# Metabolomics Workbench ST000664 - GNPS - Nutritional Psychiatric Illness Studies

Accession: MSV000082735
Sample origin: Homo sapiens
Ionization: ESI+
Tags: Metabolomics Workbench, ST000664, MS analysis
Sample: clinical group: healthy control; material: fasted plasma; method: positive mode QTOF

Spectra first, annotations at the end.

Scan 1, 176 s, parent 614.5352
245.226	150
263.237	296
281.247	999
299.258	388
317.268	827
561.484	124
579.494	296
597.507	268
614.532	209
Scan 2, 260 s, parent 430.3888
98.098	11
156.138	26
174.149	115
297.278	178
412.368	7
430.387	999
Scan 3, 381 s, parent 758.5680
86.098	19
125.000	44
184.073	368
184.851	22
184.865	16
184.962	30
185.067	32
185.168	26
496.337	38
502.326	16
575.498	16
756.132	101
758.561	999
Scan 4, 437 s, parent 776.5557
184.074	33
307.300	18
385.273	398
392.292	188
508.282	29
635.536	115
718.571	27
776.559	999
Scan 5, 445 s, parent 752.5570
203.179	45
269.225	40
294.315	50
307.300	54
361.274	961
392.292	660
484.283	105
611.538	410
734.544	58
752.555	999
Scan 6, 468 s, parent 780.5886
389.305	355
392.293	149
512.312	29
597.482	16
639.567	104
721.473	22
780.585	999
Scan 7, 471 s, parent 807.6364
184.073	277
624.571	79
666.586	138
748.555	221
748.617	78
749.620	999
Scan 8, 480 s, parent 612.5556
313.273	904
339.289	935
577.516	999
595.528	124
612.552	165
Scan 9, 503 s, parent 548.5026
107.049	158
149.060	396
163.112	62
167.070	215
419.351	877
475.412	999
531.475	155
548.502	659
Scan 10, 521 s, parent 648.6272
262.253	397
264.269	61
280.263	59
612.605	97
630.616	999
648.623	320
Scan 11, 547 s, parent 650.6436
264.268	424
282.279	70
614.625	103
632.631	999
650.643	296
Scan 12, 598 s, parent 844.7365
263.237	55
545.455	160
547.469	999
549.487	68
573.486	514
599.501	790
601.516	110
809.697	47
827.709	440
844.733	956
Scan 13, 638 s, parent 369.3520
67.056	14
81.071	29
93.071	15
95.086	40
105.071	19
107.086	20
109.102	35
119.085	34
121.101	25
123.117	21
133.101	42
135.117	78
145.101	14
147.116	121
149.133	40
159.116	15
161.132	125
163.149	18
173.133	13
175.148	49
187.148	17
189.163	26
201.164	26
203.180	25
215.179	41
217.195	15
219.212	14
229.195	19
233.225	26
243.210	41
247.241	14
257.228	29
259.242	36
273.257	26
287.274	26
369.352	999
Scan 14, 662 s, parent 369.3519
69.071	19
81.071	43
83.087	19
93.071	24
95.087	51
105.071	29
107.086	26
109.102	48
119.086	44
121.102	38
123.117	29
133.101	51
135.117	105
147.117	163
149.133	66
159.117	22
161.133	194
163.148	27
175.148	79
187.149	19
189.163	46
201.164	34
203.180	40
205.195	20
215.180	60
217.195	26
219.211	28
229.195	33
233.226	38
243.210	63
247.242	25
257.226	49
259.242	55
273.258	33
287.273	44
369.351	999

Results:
1 (614.5352): C36H72NO6+; most likely C36H68O6 as [M+NH4]+. No structure assigned.
Peaks:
  614.532 = C36H72NO6+ precursor
  597.507 = C36H69O6+
  317.268 = C18H37O4+
  299.258 = C18H35O3+
  281.247 = C18H33O2+
  263.237 = C18H31O+
  245.226 = C18H29+
2 (430.3888): C25H52NO4+; most likely C25H51NO4 as [M+H]+. No structure assigned. Likely class: Fatty Acyls.
Candidates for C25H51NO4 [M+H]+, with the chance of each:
  CCCCCCCCCCCCCCCC(=O)OC(C)CN(CC(C)O)CC(C)O (in silico): 17%
  something else: 83%
Peaks:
  430.387 = C25H52NO4+ precursor
  297.278 = C19H37O2+
  174.149 = C9H20NO2+
  156.138 = C9H18NO+
3 (758.5680): PC 34:2, C42H80NO8P, [M+H]+; phosphatidylcholine by its class-specific fragments.
Peaks:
  184.073 = C5H15NO4P+
  125.000 = C2H6O4P+
4 (776.5557): The ion is C45H79NO7P+. Likely class: Glycerophospholipids.
Peaks:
  776.559 = C45H79NO7P+ precursor
  508.282 = C27H43NO6P+
  392.292 = C20H43NO4P+
  307.300 = C21H39O+
  184.074 = C5H15NO4P+
5 (752.5570): Lipid PE O-38:5 (C43H78NO7P, [M+H]+); chains and positions are not fixed.
Peaks:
  752.555 = C43H79NO7P+ precursor
  611.538 = C41H71O3+
  484.283 = C25H43NO6P+
  392.292 = C20H43NO4P+
  361.274 = C23H37O3+
  307.300 = C21H39O+
  294.315 = C20H40N+
  269.225 = C20H29+
  203.179 = C15H23+
6 (780.5886): Lipid PE O-40:5 (C45H82NO7P, [M+H]+), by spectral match.
Peaks:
  780.585 = C45H83NO7P+ precursor
  389.305 = C25H41O3+
7 (807.6364): Lipid SM 40:2;O2 (C45H89N2O6P, [M+Na]+); chains and positions are not fixed.
Peaks:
  749.620 = C44H87NaO5P+
8 (612.5556): DG 16:0_18:1, C37H70O5, [M+NH4]+; diacylglycerol by its class-specific fragments. Chain lengths come from the fragments; sn-positions and double-bond positions are open.
Peaks:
  612.552 = C37H74NO5+ precursor
  595.528 = C37H71O5+
  339.289 = C21H39O3+
  313.273 = C19H37O3+
9 (548.5026): The ion is C35H66NO3+.
Peaks:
  548.502 = C35H66NO3+ precursor
  531.475 = C35H63O3+
  475.412 = C31H55O3+
  419.351 = C27H47O3+
  167.070 = C9H11O3+
  163.112 = C11H15O+
  149.060 = C9H9O2+
  107.049 = C7H7O+
10 (648.6272): The ion is C42H82NO3+.
Peaks:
  648.623 = C42H82NO3+ precursor
  630.616 = C42H80NO2+
  280.263 = C18H34NO+
  264.269 = C18H34N+
  262.253 = C18H32N+
11 (650.6436): ceramide; Cer 18:1;O2/24:0; C42H83NO3; [M+H]+.
Peaks:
  650.643 = C42H84NO3+ precursor
  614.625 = C42H80NO+
  282.279 = C18H36NO+
  264.268 = C18H34N+
12 (844.7365): Level 3: TG 50:4 | C53H94O6 | [M+NH4]+.
Peaks:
  844.733 = C53H98NO6+ precursor
  827.709 = C53H95O6+
  601.516 = C39H69O4+
  599.501 = C39H67O4+
  573.486 = C37H65O4+
  549.487 = C35H65O4+
  545.455 = C35H61O4+
  263.237 = C18H31O+
13 (369.3520): The ion is C27H45+.
Peaks:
  369.352 = C27H45+ precursor
  287.274 = C21H35+
  273.257 = C20H33+
  259.242 = C19H31+
  257.228 = C19H29+
  247.241 = C18H31+
  243.210 = C18H27+
  229.195 = C17H25+
  217.195 = C16H25+
  215.179 = C16H23+
  203.180 = C15H23+
  201.164 = C15H21+
  189.163 = C14H21+
  187.148 = C14H19+
  175.148 = C13H19+
  173.133 = C13H17+
  163.149 = C12H19+
  161.132 = C12H17+
  159.116 = C12H15+
  149.133 = C11H17+
  147.116 = C11H15+
  145.101 = C11H13+
  135.117 = C10H15+
  133.101 = C10H13+
  123.117 = C9H15+
  121.101 = C9H13+
  119.085 = C9H11+
  109.102 = C8H13+
  107.086 = C8H11+
  105.071 = C8H9+
  95.086 = C7H11+
  93.071 = C7H9+
14 (369.3519): The ion is C27H45+.
Peaks:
  369.351 = C27H45+ precursor
  287.273 = C21H35+
  273.258 = C20H33+
  259.242 = C19H31+
  257.226 = C19H29+
  247.242 = C18H31+
  243.210 = C18H27+
  233.226 = C17H29+
  229.195 = C17H25+
  219.211 = C16H27+
  217.195 = C16H25+
  215.180 = C16H23+
  205.195 = C15H25+
  203.180 = C15H23+
  201.164 = C15H21+
  189.163 = C14H21+
  187.149 = C14H19+
  175.148 = C13H19+
  163.148 = C12H19+
  161.133 = C12H17+
  159.117 = C12H15+
  149.133 = C11H17+
  147.117 = C11H15+
  135.117 = C10H15+
  133.101 = C10H13+
  123.117 = C9H15+
  121.102 = C9H13+
  119.086 = C9H11+
  109.102 = C8H13+
  107.086 = C8H11+
  105.071 = C8H9+
  95.087 = C7H11+
